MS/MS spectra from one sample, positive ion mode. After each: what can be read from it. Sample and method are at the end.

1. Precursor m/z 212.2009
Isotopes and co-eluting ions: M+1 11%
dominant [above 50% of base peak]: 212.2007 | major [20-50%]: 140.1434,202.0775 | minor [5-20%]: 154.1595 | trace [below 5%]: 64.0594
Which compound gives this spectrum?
The ion is C13H26NO+. RT 1455 s. CE 21.
Peak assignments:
  212.2007 = C13H26NO+ precursor
  154.1595 = C10H20N+ (loss of C3H6O)
  140.1434 = C9H18N+ (loss of C4H8O)

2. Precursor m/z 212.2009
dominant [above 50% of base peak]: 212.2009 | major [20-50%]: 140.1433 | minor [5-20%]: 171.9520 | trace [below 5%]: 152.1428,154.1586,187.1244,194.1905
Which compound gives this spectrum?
The ion is C13H26NO+. RT 1482 s. CE 21.
Peak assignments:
  212.2009 = C13H26NO+ precursor
  194.1905 = C13H24N+ (loss of H2O)
  154.1586 = C10H20N+ (loss of C3H6O)
  152.1428 = C10H18N+ (loss of C3H8O)
  140.1433 = C9H18N+ (loss of C4H8O)

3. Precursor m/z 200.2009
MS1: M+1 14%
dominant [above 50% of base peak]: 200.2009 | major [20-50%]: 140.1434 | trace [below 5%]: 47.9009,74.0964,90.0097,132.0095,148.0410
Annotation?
The ion is C12H26NO+. RT 1458 s. CE 21.
Peak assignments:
  200.2009 = C12H26NO+ precursor
  140.1434 = C9H18N+ (loss of C3H8O)
  74.0964 = C4H12N+

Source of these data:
Organism or sample type: Homo sapiens; human cytomegalovirus
Instrument: Thermo Orbitrap Exploris 240
Method: positive mode, reversed phase C18
Treatment: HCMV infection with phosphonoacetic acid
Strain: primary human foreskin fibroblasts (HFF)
Dose: 100 ug/mL
Time: 72 hours post infection
Material: cultured primary fibroblast cells
Data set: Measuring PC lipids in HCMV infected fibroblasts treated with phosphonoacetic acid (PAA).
